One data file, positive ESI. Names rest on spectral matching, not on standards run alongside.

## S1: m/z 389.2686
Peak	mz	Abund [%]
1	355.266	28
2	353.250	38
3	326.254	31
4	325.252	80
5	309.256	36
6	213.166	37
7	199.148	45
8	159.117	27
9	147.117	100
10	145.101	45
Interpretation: The ion is C24H37O4+. Estimated probability 1.00. Eluted at 6.0 min.
Fragment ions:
- 145.101 C11H13+
- 147.117 C11H15+
- 159.117 C12H15+
- 199.148 C15H19+
- 309.256 C23H33+ (CH4O4 lost)
- 325.252 C23H33O+ (CH2O2 + H2O lost)

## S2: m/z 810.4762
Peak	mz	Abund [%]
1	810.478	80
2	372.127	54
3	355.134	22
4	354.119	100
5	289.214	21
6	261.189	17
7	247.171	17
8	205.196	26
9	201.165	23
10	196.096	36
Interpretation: Not annotated. Eluted at 6.0 min.

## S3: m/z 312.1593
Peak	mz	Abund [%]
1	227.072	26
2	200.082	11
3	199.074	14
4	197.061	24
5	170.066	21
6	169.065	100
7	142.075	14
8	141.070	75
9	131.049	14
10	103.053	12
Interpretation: The ion is C19H22NO3+. Likely class: Benzodioxoles. Estimated probability 1.00. Eluted at 6.5 min.
Fragment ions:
- 103.053 C8H7+
- 131.049 C9H7O+
- 141.070 C11H9+
- 169.065 C12H9O+
- 199.074 C13H11O2+

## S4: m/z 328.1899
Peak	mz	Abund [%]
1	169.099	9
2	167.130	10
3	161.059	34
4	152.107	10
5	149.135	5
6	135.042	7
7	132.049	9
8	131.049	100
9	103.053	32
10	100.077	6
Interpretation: The ion is C20H26NO3+. Estimated probability 1.00. Eluted at 7.0 min.
Fragment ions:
- 100.077 C5H10NO+
- 103.053 C8H7+
- 131.049 C9H7O+
- 135.042 C8H7O2+
- 152.107 C9H14NO+
- 161.059 C10H9O2+

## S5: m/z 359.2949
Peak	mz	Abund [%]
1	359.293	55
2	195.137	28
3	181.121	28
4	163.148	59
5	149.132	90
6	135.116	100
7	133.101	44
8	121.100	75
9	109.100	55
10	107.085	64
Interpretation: The ion is C24H39O2+. Estimated probability 1.00. Eluted at 7.7 min.
Fragment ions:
- 107.085 C8H11+
- 109.100 C8H13+
- 121.100 C9H13+
- 133.101 C10H13+
- 135.116 C10H15+
- 149.132 C11H17+
- 163.148 C12H19+
- 181.121 C11H17O2+
- 195.137 C12H19O2+
- 359.293 precursor

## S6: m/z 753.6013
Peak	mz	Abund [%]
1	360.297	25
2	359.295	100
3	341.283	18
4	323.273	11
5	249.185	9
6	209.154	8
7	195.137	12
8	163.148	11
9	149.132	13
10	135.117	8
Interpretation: The ion is C48H81O6+. Likely class: Steroids and steroid derivatives. Estimated probability 1.00. Eluted at 7.7 min.
Fragment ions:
- 135.117 C10H15+
- 149.132 C11H17+
- 163.148 C12H19+
- 195.137 C12H19O2+
- 209.154 C13H21O2+
- 249.185 C16H25O2+
- 323.273 C24H35+
- 341.283 C24H37O+
- 359.295 C24H39O2+

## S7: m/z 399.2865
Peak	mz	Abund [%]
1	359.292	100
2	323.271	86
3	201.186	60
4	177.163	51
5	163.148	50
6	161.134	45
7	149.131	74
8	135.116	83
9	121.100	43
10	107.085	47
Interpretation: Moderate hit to Lithocholic acid, C12(C)CCC(O)CC1CCC1C2CCC2(C)C(C(C)CCC(=O)O)CCC12; C24H40O3 as [M+Na]+. The formula is firmer than the structure. Eluted at 7.8 min.
Fragment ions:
- 107.085 C8H11+
- 121.100 C9H13+
- 135.116 C10H15+
- 149.131 C11H17+
- 163.148 C12H19+
- 177.163 C13H21+

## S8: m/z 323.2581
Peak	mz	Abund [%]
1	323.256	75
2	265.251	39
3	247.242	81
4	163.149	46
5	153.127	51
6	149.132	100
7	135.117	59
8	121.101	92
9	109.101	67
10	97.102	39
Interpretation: Level 4: C20H35O3+. Eluted at 8.1 min.
Fragment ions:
- 97.102 C7H13+
- 109.101 C8H13+
- 121.101 C9H13+
- 135.117 C10H15+
- 149.132 C11H17+
- 153.127 C10H17O+
- 163.149 C12H19+
- 247.242 C18H31+ (C2H4O3 lost)
- 265.251 C18H33O+ (C2H2O2 lost)
- 323.256 precursor

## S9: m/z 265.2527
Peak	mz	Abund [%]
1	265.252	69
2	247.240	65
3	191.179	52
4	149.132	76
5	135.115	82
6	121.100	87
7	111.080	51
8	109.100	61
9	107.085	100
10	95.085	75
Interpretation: Best ion formula, uncertain: C18H33O+. Estimated probability 0.80. Co-elutes with S8, which gives this ion as a fragment: possibly formed in the source. Eluted at 8.1 min.
Fragment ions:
- 95.085 C7H11+
- 107.085 C8H11+
- 109.100 C8H13+
- 111.080 C7H11O+
- 121.100 C9H13+
- 135.115 C10H15+
- 149.132 C11H17+
- 191.179 C14H23+ (C4H10O lost)
- 247.240 C18H31+ (H2O lost)
- 265.252 precursor

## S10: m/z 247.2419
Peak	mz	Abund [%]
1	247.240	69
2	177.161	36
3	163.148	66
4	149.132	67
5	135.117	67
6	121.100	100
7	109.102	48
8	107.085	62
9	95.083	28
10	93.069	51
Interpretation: The ion is C18H31+. Estimated probability 1.00. Eluted at 8.1 min.
Fragment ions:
- 93.069 C7H9+
- 107.085 C8H11+
- 121.100 C9H13+
- 135.117 C10H15+
- 149.132 C11H17+ (C7H14 lost)
- 163.148 C12H19+ (C6H12 lost)
- 247.240 precursor

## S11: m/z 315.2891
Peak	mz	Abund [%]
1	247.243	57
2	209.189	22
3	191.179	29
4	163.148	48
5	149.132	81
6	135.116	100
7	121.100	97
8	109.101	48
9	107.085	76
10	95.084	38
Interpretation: Likely formula C19H38O3 ([M+H]+, ion C19H39O3+). Estimated probability 0.97. Eluted at 9.7 min.
Fragment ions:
- 107.085 C8H11+
- 109.101 C8H13+
- 121.100 C9H13+
- 135.116 C10H15+
- 149.132 C11H17+
- 163.148 C12H19+

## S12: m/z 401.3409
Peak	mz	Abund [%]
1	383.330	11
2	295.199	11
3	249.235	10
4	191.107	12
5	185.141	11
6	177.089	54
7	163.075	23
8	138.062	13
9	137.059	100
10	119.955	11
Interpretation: The ion is C27H45O2+. Estimated probability 0.96. Eluted at 10.1 min.
Fragment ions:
- 137.059 C8H9O2+
- 163.075 C10H11O2+
- 177.089 C11H13O2+
- 191.107 C12H15O2+
- 383.330 C27H43O+ (H2O lost)

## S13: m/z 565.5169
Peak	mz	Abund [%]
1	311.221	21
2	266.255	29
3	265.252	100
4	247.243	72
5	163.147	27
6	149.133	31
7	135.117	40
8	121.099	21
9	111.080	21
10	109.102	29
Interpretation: The ion is C36H69O4+. Estimated probability 1.00. Eluted at 10.4 min.
Fragment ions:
- 111.080 C7H11O+
- 135.117 C10H15+
- 163.147 C12H19+
- 247.243 C18H31+
- 265.252 C18H33O+
- 311.221 C18H31O4+

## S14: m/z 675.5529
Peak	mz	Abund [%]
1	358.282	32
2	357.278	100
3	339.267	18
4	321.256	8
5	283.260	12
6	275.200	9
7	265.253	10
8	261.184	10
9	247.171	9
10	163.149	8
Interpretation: The ion is C42H75O6+. Estimated probability 0.90. Eluted at 12.4 min.
Fragment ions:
- 261.184 C17H25O2+
- 265.253 C18H33O+
- 275.200 C18H27O2+
- 283.260 C18H35O2+
- 321.256 C24H33+
- 339.267 C24H35O+
- 357.278 C24H37O2+

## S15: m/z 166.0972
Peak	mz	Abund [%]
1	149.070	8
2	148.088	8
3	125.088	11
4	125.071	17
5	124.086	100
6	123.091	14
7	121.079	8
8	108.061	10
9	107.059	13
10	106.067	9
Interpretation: Likely formula C8H11N3O ([M+H]+, ion C8H12N3O+). Estimated probability 0.95. Eluted at 13.4 min.
Fragment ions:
- 107.059 C6H7N2+ (C2H5NO lost)
- 123.091 C7H11N2+ (HNCO lost)
- 124.086 C6H10N3+ (C2H2O lost)
- 125.071 C6H9N2O+ (C2H3N lost)
- 149.070 C8H9N2O+ (NH3 lost)
Possible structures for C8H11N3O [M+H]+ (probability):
- CC(=O)Nc1nc(N)ccc1C (in silico) 0.05
- CC(=O)Nc1cc(C)cc(N)n1 (in silico) 0.05
- CC(=O)Nc1ccc(C)c(N)n1 (in silico) 0.03
- other 0.87

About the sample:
Organism: Homo sapiens
Mass spectrometer: maXis
Sample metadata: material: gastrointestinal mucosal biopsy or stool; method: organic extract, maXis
Data set: Human dataset
